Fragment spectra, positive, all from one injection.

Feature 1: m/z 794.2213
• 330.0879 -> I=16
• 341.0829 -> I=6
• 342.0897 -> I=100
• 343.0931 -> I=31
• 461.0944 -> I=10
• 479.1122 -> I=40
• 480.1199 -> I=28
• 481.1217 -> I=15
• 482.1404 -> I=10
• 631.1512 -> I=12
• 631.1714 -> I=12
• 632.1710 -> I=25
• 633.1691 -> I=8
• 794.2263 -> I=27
No confident match or formula. Elutes at 13.7 min.

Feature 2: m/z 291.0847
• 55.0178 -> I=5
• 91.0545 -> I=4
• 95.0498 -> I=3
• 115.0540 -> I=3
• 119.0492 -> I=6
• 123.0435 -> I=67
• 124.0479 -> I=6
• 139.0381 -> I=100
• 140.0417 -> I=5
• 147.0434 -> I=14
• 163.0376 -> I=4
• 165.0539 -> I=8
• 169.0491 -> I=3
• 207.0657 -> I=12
[M+H]+ of epicatechin (C15H14O6); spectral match. Oc1cc(O)c2c(c1)OC(c1ccc(O)c(O)c1)C(O)C2 The spectrum does not separate it from 3`,4,4`,5,7-Pentahydroxyflavan (Oc1cc(O)c2c(c1)OC(c1ccc(O)c(O)c1)CC2O). Elutes at 5.8 min.

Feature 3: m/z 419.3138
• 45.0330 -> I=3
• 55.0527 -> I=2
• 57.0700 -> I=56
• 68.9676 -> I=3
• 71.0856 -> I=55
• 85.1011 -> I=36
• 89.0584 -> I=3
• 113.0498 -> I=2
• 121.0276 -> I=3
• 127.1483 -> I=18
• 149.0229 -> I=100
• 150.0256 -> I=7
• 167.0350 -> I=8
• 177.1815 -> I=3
Formula C26H42O4, ion [M+H]+. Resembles Diisononyl phthalate (CC(C)CCCCCCOC(=O)c1ccccc1C(=O)OCCCCCCC(C)C) but not peak for peak; possibly an isomer. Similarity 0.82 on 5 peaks. Elutes at 26.8 min.

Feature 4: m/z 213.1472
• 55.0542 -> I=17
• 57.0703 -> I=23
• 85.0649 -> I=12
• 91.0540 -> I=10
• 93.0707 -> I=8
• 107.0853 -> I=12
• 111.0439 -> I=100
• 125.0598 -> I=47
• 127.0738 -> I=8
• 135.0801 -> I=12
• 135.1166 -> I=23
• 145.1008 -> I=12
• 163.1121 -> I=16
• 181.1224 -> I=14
Ion formula C12H21O3+; adduct and structure open. Estimated probability 1.00. Elutes at 16.7 min.

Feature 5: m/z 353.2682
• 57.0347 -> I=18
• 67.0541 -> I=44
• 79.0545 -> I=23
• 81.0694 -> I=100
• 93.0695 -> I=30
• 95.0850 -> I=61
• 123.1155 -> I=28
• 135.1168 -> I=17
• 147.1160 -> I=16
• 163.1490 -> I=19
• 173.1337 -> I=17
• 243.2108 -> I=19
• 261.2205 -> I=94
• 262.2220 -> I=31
[M+H]+ of MG 18:3, C21H36O4. Estimated probability 0.91. Elutes at 16.0 min.

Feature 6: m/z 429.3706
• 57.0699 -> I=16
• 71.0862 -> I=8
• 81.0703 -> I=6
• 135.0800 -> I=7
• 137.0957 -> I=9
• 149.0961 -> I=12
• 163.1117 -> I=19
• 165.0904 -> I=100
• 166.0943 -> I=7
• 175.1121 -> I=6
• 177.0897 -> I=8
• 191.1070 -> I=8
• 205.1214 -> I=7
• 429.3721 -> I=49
Ion formula C29H49O2+; adduct and structure open. Estimated probability 0.99. Elutes at 26.9 min.
Candidates, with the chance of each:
Cc1c(C)c2c(c(C)c1O)C=CC(C)(CCCC(C)CCCC(C)CCCC(C)C)O2 as [M+H]+ (0.12)
Tocopherylquinone, CC1=C(C)C(=O)C(CCC(C)(O)CCCC(C)CCCC(C)CCCC(C)C)=C(C)C1=O as [M+H-H2O]+ (0.09)
Cc1c(C)c2c(c(C)c1O)CCC(C)(CCCC(C)CCCC(C)CCCC(C)(C)O)O2 as [M+H-H2O]+ (0.04)
13-hydroxy-alpha-tocopherol, Cc1c(C)c2c(c(C)c1O)CCC(C)(CCCC(C)CCCC(C)CCCC(C)CO)O2 as [M+H-H2O]+ (0.03)
other (0.72)

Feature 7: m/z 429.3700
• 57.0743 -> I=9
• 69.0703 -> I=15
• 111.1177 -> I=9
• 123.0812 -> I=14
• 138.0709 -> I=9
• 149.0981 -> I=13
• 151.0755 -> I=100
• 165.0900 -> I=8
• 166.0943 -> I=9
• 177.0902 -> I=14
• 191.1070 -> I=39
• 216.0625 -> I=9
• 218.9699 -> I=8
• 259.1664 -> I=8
Ion formula C29H49O2+; adduct and structure open. Estimated probability 0.91. Elutes at 21.1 min.

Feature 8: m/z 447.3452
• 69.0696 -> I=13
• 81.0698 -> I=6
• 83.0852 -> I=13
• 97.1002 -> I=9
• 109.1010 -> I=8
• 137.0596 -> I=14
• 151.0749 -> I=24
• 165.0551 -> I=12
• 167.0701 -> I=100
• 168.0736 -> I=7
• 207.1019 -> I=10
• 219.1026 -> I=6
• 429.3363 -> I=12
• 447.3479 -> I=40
Ion formula C28H47O4+; adduct and structure open. Estimated probability 0.91. Elutes at 25.5 min.

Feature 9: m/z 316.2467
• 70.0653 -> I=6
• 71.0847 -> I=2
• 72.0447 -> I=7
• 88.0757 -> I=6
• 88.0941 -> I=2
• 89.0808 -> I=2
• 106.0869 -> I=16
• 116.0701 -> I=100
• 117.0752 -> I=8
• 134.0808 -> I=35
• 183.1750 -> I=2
Ion formula C17H34NO4+; adduct and structure open. Estimated probability 1.00. Elutes at 19.0 min.

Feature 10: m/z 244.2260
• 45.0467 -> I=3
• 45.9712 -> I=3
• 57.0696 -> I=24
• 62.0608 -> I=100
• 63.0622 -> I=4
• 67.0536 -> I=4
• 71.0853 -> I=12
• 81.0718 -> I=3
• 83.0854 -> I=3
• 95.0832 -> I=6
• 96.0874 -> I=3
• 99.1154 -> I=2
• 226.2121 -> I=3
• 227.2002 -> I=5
[M+H]+ of N-lauroylethanolamine (C14H29NO2); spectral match. CCCCCCCCCCCC(=O)NCCO Lipid shorthand: NAE 12:0. The spectrum does not place double bonds or branches. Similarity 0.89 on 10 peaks. Elutes at 16.7 min.

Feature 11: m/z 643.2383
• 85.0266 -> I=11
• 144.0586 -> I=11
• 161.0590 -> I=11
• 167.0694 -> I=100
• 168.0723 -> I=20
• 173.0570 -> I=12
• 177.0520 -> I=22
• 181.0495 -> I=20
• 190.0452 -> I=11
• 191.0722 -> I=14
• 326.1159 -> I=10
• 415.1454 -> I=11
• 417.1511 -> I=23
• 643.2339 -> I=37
No annotation. Elutes at 10.9 min.

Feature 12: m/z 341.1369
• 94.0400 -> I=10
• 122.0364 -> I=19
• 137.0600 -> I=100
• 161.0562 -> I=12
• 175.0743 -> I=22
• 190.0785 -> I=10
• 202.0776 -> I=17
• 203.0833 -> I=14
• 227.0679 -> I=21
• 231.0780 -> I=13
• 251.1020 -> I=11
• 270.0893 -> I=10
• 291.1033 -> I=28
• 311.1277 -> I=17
Ion formula C20H21O5+; adduct and structure open. Estimated probability 0.99. Elutes at 7.7 min.

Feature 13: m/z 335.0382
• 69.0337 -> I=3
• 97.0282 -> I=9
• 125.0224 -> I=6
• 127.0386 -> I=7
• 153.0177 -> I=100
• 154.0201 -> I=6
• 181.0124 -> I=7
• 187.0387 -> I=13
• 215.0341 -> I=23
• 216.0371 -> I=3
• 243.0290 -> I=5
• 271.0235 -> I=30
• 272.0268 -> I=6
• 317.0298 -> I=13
Likely formula C15H10O9 ([M+H]+, ion C15H11O9+). Estimated probability 1.00. Elutes at 6.4 min.

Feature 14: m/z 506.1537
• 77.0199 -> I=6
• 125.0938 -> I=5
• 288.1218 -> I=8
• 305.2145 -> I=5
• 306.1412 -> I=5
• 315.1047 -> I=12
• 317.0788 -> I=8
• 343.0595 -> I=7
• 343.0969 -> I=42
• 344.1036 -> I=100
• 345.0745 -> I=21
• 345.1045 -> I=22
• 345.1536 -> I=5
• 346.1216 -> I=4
Unassigned. Elutes at 14.2 min.

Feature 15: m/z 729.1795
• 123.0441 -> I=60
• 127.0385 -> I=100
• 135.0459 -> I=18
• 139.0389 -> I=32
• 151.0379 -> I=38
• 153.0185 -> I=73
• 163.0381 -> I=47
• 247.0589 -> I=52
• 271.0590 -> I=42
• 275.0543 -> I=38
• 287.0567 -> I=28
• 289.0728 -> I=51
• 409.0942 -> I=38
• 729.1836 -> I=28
Likely formula C38H32O15 ([M+H]+, ion C38H33O15+). Estimated probability 0.96. Elutes at 7.6 min.

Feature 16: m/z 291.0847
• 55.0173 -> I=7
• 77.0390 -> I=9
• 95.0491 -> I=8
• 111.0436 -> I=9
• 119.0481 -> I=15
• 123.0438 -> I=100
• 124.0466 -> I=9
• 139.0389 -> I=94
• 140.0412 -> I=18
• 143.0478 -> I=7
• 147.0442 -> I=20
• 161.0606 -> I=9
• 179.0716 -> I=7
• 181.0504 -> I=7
[M+H]+ of C15H14O6. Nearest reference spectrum epicatechin, c1cc(C2Oc3cc(O)cc(O)c3CC2O)cc(O)c1O; the fit is partial, so an isomer is as likely. Could also be 3`,4,4`,5,7-Pentahydroxyflavan (Oc1cc(O)c2c(c1)OC(c1ccc(O)c(O)c1)CC2O). Elutes at 6.2 min.

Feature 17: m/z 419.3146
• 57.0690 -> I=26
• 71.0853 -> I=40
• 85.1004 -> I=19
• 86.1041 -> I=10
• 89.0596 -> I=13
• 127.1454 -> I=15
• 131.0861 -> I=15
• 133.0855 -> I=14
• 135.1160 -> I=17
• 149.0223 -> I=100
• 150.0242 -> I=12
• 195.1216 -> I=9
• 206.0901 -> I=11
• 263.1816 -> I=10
Ion formula C26H43O4+; adduct and structure open. Estimated probability 1.00. Elutes at 23.9 min.
Candidates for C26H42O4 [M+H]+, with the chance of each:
Diisononyl phthalate, CC(C)CCCCCCOC(=O)c1ccccc1C(=O)OCCCCCCC(C)C (0.26)
Octyl decyl phthalate, CCCCCCCCCCOC(=O)c1ccccc1C(=O)OCCCCCCCC (0.04)
other (0.70)

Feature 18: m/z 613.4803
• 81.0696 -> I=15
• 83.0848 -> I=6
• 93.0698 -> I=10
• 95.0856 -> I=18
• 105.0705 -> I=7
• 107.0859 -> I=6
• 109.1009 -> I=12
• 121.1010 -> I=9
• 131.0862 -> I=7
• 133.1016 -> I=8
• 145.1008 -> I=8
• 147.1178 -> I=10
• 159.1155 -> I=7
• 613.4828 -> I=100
Likely formula C39H64O5 ([M+H]+, ion C39H65O5+). Estimated probability 0.94. Elutes at 23.3 min.

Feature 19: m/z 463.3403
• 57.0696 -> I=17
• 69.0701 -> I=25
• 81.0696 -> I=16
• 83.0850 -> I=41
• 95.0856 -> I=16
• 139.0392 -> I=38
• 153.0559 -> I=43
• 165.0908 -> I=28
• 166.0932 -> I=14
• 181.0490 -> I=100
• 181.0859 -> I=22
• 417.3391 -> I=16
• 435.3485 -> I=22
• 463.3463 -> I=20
Likely formula C28H46O5 ([M+H]+, ion C28H47O5+). Estimated probability 0.91. Elutes at 23.0 min.
Candidates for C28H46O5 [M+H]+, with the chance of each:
CCCCCCCCCCCCCCCCCC1(O)CC(=O)c2c(O)c(C)c(O)c(C)c2O1 (in silico) (0.13)
Cc1c(O)c(C)c2c(c1O)C(=O)CC(CCCCCCCCCCCCCCCCCO)O2 (in silico) (0.03)
other (0.84)

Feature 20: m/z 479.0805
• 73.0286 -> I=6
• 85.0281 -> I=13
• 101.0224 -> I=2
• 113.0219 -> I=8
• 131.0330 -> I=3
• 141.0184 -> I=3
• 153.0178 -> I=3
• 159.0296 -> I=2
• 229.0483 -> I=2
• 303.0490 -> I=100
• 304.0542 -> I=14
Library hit: Quercetin-3-O-glucuronide; C21H18O13; [M+H]+; O=C(O)C1OC(Oc2c(-c3ccc(O)c(O)c3)oc3cc(O)cc(O)c3c2=O)C(O)C(O)C1O. A positional isomer or stereoisomer could give the same spectrum. Elutes at 7.1 min.

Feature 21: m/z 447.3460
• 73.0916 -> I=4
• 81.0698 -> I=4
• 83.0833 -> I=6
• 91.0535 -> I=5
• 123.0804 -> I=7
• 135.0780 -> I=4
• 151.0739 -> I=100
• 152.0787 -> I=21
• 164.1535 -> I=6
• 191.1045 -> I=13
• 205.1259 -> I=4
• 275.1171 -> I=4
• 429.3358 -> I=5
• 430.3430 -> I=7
Ion formula C28H47O4+; adduct and structure open. Estimated probability 0.91. Elutes at 21.8 min.
Candidates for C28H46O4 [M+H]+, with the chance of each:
13'-Carboxy-gamma-tocopherol, Cc1c(O)cc2c(c1C)OC(C)(CCCC(C)CCCC(C)CCCC(C)C(=O)O)CC2 (0.14)
other (0.86)

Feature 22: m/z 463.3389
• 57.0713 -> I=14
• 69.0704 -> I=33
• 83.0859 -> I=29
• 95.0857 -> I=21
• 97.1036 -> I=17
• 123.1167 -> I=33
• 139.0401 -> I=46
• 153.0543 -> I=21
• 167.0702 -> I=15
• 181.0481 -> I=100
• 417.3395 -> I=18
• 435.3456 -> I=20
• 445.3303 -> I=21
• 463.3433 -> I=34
Ion formula C28H47O5+; adduct and structure open. Estimated probability 0.98. Elutes at 23.8 min.

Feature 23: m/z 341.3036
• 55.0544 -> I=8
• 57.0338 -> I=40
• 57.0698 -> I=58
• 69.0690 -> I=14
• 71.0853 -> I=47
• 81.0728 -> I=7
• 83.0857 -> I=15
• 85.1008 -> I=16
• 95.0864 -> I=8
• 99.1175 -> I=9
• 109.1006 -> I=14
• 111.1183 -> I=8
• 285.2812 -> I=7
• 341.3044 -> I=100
Ion formula C21H41O3+; adduct and structure open. Estimated probability 1.00. Elutes at 26.3 min.

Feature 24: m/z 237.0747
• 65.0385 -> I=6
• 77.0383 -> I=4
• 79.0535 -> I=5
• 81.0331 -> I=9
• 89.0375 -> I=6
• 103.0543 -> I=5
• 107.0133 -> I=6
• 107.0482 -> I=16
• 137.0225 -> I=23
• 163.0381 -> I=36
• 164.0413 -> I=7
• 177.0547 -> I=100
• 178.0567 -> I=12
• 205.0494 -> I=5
Likely formula C12H12O5 ([M+H]+, ion C12H13O5+). Estimated probability 0.97. Elutes at 8.8 min.

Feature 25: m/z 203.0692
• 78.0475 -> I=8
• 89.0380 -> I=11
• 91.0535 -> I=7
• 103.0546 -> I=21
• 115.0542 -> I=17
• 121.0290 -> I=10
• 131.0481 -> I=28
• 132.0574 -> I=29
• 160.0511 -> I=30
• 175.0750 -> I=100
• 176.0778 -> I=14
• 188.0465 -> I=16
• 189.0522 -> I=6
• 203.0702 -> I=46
Ion formula C12H11O3+; adduct and structure open. Estimated probability 1.00. Elutes at 7.5 min.

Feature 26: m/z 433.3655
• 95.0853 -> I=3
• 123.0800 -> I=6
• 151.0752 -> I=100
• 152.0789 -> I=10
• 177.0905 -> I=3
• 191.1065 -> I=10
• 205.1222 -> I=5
Likely formula C28H48O3 ([M+H]+, ion C28H49O3+). Estimated probability 0.96. Elutes at 26.6 min.
Candidates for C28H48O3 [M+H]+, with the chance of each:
13'-Hydroxy-gamma-tocopherol, Cc1c(O)cc2c(c1C)OC(C)(CCCC(C)CCCC(C)CCCC(C)CO)CC2 (0.30)
Cc1cc(O)c(C)c2c1OC(C)(CCCC(C)CCCC(C)CCCC(C)CO)CC2 (in silico) (0.04)
other (0.66)

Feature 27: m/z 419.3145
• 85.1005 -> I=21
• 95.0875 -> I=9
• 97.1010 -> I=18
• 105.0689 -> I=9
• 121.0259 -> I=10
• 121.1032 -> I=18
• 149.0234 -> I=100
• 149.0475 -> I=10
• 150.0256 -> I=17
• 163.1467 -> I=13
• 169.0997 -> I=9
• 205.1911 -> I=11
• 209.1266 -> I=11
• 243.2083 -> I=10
Ion formula C26H43O4+; adduct and structure open. Class: Benzene and substituted derivatives. Estimated probability 0.99. Elutes at 22.8 min.
Candidates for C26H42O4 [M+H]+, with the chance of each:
Diisononyl phthalate, CC(C)CCCCCCOC(=O)c1ccccc1C(=O)OCCCCCCC(C)C (0.07)
Octyl decyl phthalate, CCCCCCCCCCOC(=O)c1ccccc1C(=O)OCCCCCCCC (0.04)
other (0.89)

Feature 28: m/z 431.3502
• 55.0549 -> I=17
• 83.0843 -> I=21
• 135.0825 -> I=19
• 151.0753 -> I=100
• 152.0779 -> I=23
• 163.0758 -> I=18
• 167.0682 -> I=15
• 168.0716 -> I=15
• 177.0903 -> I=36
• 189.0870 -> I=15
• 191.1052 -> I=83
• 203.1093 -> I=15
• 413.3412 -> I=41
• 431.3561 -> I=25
Ion formula C28H47O3+; adduct and structure open. Estimated probability 0.95. Elutes at 23.4 min.

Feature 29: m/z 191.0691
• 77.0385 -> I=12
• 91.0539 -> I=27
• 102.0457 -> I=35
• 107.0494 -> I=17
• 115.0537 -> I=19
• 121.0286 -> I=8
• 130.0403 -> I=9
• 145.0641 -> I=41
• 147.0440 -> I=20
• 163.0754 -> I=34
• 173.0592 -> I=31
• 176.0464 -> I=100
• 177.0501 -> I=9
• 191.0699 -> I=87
Ion formula C11H11O3+; adduct and structure open. Estimated probability 1.00. Elutes at 9.1 min.

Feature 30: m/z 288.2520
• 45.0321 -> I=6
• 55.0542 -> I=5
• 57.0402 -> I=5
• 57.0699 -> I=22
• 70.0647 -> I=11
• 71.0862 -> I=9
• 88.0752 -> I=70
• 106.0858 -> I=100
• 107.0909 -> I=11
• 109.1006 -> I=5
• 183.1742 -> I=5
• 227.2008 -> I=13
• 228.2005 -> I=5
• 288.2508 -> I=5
C16H33NO3, [M+H]+: Lauryl diethanolamide or an isomer (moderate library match). CCCCCCCCCCCC(=O)N(CCO)CCO The spectrum does not place double bonds or branches. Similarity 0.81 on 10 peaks. Elutes at 16.3 min.

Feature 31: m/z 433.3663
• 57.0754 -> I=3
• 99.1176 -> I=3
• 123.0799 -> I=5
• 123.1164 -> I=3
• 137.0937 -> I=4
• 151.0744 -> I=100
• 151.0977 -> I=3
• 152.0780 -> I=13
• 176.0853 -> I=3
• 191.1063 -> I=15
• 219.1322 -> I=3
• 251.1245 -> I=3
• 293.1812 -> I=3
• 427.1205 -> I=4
Likely formula C28H48O3 ([M+H]+, ion C28H49O3+). Class: Prenol lipids. Estimated probability 0.91. Elutes at 21.1 min.
Candidates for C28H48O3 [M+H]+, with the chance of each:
13'-Hydroxy-gamma-tocopherol, Cc1c(O)cc2c(c1C)OC(C)(CCCC(C)CCCC(C)CCCC(C)CO)CC2 (0.30)
Cc1cc(O)c(C)c2c1OC(C)(CCCC(C)CCCC(C)CCCC(C)CO)CC2 (in silico) (0.04)
other (0.66)

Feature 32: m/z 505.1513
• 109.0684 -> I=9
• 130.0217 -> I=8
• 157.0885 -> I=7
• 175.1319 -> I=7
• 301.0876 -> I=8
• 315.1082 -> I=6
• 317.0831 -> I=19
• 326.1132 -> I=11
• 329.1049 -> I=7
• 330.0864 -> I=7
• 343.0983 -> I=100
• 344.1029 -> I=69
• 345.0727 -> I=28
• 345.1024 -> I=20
Unknown. Elutes at 14.1 min.

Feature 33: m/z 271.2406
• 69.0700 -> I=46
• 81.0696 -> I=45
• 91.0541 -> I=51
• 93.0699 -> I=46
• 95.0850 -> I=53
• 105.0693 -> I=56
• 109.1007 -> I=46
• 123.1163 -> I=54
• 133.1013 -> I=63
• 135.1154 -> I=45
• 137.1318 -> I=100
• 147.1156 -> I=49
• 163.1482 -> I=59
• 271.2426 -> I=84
Ion formula C20H31+; adduct and structure open. Estimated probability 1.00. Elutes at 25.1 min.

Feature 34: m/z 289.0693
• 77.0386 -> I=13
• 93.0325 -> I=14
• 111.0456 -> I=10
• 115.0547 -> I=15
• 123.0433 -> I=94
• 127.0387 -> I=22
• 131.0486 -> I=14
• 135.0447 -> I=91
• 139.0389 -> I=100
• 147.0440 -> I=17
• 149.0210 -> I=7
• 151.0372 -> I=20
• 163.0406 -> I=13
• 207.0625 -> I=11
Likely formula C15H12O6 ([M+H]+, ion C15H13O6+). Estimated probability 0.97. Elutes at 6.0 min.
Candidates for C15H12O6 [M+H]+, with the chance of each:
O=C1Cc2c(O)cc(O)cc2OC1c1ccc(O)c(O)c1 (0.13)
2-(3,4-dihydroxyphenyl)-4H-chromene-4,5,7-triol, Oc1cc(O)c2c(c1)OC(c1ccc(O)c(O)c1)=CC2O (0.06)
4-(5,7-dihydroxy-2H-chromen-3-yl)benzene-1,2,3-triol, Oc1cc(O)c2c(c1)OCC(c1ccc(O)c(O)c1O)=C2 (0.03)
other (0.78)

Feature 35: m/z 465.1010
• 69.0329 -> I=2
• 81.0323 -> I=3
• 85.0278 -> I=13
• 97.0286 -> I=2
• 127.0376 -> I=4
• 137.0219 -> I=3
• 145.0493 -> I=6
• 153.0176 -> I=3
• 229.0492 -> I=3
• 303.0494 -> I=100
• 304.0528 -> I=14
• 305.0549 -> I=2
[M+H]+, C21H20O12, O=c1c(OC2OC(CO)C(O)C(O)C2O)c(-c2ccc(O)c(O)c2)oc2cc(O)cc(O)c12, Hyperoside [level 2] Ambiguous: Isoquercitroside (O=c1c(OC2OC(C(O)CO)C(O)C2O)c(-c2ccc(O)c(O)c2)oc2cc(O)cc(O)c12) fits too. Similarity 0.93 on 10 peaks. Elutes at 7.1 min.

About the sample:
Source: Nepenthes x ventrata
Acquired on: Bruker Daltonics maXis series
Time: 72 h
Treatment: untreated (no prey)
Material: leaf blade
Extract: polar (methanol buffer)
Method: concentrated injection, positive mode
Study: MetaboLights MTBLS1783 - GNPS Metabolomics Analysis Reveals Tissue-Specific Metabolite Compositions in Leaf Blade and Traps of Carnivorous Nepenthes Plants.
Keywords: GNPS Metabolomics MetaboLights
Repository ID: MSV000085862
